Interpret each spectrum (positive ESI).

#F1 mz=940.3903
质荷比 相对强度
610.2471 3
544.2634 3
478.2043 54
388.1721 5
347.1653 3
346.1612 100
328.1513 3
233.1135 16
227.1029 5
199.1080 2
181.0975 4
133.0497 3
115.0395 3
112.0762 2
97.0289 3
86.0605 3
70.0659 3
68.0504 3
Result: No confident match or formula. Retention time: 404 s.

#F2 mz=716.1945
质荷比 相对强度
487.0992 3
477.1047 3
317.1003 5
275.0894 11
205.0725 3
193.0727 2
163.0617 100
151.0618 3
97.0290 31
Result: No annotation. Retention time: 443 s.

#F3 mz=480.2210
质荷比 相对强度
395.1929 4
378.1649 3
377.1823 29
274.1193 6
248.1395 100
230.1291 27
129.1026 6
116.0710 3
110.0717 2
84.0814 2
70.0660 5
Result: Unknown. Retention time: 486 s.

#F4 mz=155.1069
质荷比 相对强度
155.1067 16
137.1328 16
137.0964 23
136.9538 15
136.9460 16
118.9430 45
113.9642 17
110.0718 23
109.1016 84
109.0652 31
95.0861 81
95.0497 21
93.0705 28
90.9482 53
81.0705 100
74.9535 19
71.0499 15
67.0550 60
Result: Ion C9H15O2+, likely [M+H]+ of C9H14O2; structure open. Confidence 0.87. Retention time: 429 s.
Assigned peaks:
67.0550 C5H7+ loss of C4H8O2
71.0499 C4H7O+ loss of C5H8O
81.0705 C6H9+ loss of C3H6O2
93.0705 C7H9+ loss of C2H6O2
95.0497 C6H7O+ loss of C3H8O
95.0861 C7H11+ loss of C2H4O2
109.0652 C7H9O+ loss of C2H6O
109.1016 C8H13+ loss of CH2O2
137.0964 C9H13O+ loss of H2O
155.1067 C9H15O2+ (precursor)

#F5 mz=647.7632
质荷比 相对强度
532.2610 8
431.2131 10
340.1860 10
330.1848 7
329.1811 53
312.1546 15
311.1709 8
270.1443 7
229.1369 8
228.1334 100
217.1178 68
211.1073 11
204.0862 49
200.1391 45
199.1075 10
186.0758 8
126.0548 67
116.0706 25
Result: Unknown. Retention time: 475 s.

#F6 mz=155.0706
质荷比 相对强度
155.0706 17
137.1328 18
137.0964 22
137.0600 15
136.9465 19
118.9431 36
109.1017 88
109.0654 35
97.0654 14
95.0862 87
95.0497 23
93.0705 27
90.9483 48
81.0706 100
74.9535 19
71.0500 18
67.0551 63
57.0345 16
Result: Composition C8H11O3+; not identified further. Possibly formed in the source. Confidence 1.00. Retention time: 421 s.
Assigned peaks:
57.0345 C3H5O+ loss of C5H6O2
67.0551 C5H7+ loss of C3H4O3
71.0500 C4H7O+ loss of C4H4O2
81.0706 C6H9+ loss of C2H2O3
93.0705 C7H9+ loss of CH2O3
95.0497 C6H7O+ loss of C2H4O2
97.0654 C6H9O+ loss of C2H2O2
109.0654 C7H9O+ loss of CH2O2
137.0600 C8H9O2+ loss of H2O
155.0706 C8H11O3+ (precursor)

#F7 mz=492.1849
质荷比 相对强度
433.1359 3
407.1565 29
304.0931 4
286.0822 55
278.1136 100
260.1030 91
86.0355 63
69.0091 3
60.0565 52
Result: Unknown. Retention time: 435 s.

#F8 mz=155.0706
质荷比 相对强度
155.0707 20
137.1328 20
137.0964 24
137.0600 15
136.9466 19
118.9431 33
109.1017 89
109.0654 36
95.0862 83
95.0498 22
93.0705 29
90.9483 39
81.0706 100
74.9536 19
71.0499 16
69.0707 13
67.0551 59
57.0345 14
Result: Composition C8H11O3+; not identified further. Possibly formed in the source. Confidence 1.00. Retention time: 399 s.
Assigned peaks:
57.0345 C3H5O+ loss of C5H6O2
67.0551 C5H7+ loss of C3H4O3
69.0707 C5H9+ loss of C3H2O3
71.0499 C4H7O+ loss of C4H4O2
81.0706 C6H9+ loss of C2H2O3
93.0705 C7H9+ loss of CH2O3
95.0498 C6H7O+ loss of C2H4O2
109.0654 C7H9O+ loss of CH2O2
137.0600 C8H9O2+ loss of H2O
155.0707 C8H11O3+ (precursor)

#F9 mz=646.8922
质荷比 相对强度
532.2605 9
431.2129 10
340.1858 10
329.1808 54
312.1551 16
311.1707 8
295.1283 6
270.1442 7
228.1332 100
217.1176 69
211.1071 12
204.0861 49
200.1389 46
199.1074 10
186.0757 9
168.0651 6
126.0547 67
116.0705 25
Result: Unassigned. Retention time: 473 s.

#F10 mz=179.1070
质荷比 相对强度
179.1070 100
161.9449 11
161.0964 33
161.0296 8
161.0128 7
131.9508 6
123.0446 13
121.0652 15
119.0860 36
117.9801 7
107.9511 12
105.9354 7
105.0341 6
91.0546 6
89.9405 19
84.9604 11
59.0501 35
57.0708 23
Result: Ion C11H15O2+, likely [M+H]+ of C11H14O2; structure open. Confidence 0.94. Retention time: 376 s.
Structure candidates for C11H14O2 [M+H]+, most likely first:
0.10 4-tert-Butylbenzoic acid, CC(C)(C)c1ccc(C(=O)O)cc1
0.03 1-[4-(2-hydroxypropan-2-yl)phenyl]ethanone, CC(=O)c1ccc(C(C)(C)O)cc1
0.03 2-tert-butylbenzoic acid, CC(C)(C)c1ccccc1C(=O)O
0.84 none of these
Assigned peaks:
57.0708 C4H9+
59.0501 C3H7O+
91.0546 C7H7+ loss of C4H8O2
105.0341 C7H5O+ loss of C4H10O
119.0860 C9H11+ loss of C2H4O2
121.0652 C8H9O+ loss of C3H6O
123.0446 C7H7O2+ loss of C4H8
161.0964 C11H13O+ loss of H2O
179.1070 C11H15O2+ (precursor)

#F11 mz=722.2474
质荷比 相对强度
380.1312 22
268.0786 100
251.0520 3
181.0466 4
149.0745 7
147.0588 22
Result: Unassigned. Retention time: 456 s.

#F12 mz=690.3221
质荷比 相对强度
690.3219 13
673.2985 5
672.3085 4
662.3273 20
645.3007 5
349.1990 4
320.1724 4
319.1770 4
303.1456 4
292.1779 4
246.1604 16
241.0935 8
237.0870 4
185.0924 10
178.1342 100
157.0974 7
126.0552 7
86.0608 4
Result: No annotation. Retention time: 471 s.

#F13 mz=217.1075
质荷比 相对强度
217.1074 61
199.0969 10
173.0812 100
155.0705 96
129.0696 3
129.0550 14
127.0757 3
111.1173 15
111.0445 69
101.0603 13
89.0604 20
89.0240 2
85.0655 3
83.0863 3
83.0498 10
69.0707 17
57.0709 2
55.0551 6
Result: Composition C10H17O5+; not identified further. Confidence 0.93. Retention time: 418 s.
Assigned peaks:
55.0551 C4H7+
69.0707 C5H9+
83.0498 C5H7O+
89.0604 C4H9O2+
101.0603 C5H9O2+
111.0445 C6H7O2+
111.1173 C8H15+
129.0550 C6H9O3+ loss of C4H8O2
155.0705 C8H11O3+ loss of C2H6O2
173.0812 C8H13O4+ loss of C2H4O
199.0969 C10H15O4+ loss of H2O
217.1074 C10H17O5+ (precursor)

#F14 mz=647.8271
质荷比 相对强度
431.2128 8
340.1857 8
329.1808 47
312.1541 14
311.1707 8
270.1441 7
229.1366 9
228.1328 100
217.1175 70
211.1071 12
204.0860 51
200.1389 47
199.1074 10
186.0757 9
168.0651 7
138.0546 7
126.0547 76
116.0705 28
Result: No annotation. Retention time: 472 s.

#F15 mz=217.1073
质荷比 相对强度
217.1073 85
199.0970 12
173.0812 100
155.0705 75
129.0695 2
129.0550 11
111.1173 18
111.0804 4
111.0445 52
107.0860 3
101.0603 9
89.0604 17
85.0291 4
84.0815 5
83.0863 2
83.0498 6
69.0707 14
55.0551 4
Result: Ion formula probably C10H17O5+. Confidence 0.82. Retention time: 482 s.
Assigned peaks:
55.0551 C4H7+
69.0707 C5H9+
83.0498 C5H7O+
89.0604 C4H9O2+
101.0603 C5H9O2+
111.0445 C6H7O2+
111.1173 C8H15+
129.0550 C6H9O3+ loss of C4H8O2
155.0705 C8H11O3+ loss of C2H6O2
173.0812 C8H13O4+ loss of C2H4O
199.0970 C10H15O4+ loss of H2O
217.1073 C10H17O5+ (precursor)

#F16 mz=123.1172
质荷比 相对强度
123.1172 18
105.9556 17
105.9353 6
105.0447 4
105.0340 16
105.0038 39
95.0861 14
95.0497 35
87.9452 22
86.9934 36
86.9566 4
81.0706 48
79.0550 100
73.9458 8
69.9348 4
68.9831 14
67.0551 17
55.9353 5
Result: Composition C9H15+; not identified further. This ion alone may not settle the call. Confidence 0.94. Retention time: 381 s.
Assigned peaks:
67.0551 C5H7+ loss of C4H8
79.0550 C6H7+ loss of C3H8
81.0706 C6H9+ loss of C3H6
95.0861 C7H11+ loss of C2H4
123.1172 C9H15+ (precursor)

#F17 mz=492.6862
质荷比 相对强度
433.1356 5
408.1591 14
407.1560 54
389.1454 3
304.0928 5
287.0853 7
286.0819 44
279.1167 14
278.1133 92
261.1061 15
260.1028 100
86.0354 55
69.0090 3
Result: No confident match or formula. Retention time: 438 s.

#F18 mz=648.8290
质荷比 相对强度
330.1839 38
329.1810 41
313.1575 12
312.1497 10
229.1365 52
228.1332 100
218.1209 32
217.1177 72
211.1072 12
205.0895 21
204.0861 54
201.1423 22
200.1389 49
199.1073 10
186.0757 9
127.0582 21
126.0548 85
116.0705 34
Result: Unknown. Retention time: 473 s.

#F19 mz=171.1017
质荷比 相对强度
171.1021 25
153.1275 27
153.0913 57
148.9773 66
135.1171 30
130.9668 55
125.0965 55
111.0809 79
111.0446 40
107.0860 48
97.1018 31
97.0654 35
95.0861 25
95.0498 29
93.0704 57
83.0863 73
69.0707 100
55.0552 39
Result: Composition C9H15O3+; not identified further. Confidence 1.00. Retention time: 465 s.
Assigned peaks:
55.0552 C4H7+
69.0707 C5H9+
83.0863 C6H11+ loss of C3H4O3
93.0704 C7H9+ loss of C2H6O3
95.0498 C6H7O+ loss of C3H8O2
95.0861 C7H11+ loss of C2H4O3
97.0654 C6H9O+ loss of C3H6O2
97.1018 C7H13+ loss of C2H2O3
107.0860 C8H11+ loss of CH2O2 + H2O
111.0446 C6H7O2+ loss of C3H8O
111.0809 C7H11O+ loss of C2H4O2
125.0965 C8H13O+ loss of CH2O2
153.0913 C9H13O2+ loss of H2O
171.1021 C9H15O3+ (precursor)

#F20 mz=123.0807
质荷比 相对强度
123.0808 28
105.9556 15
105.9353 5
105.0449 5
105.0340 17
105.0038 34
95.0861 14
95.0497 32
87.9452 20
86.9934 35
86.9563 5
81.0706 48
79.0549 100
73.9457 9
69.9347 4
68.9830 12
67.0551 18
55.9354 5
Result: Ion C8H11O+, likely [M+H]+ of C8H10O; structure open. Confidence 0.98. Retention time: 364 s.
Assigned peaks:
67.0551 C5H7+ loss of C3H4O
79.0549 C6H7+ loss of C2H4O
81.0706 C6H9+ loss of C2H2O
95.0497 C6H7O+ loss of C2H4
95.0861 C7H11+ loss of CO
123.0808 C8H11O+ (precursor)

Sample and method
Organism: Mus musculus
MS platform: Q-Exactive
Preparation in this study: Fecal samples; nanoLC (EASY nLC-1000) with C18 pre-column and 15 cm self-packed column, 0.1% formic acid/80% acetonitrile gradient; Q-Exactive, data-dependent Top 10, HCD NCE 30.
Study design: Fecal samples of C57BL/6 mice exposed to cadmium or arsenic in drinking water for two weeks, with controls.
Medium: drinking water
Time: 2 weeks exposure
Method: nanoLC Q-Exactive positive DDA
Strain: C57BL/6
Material: feces
Dataset: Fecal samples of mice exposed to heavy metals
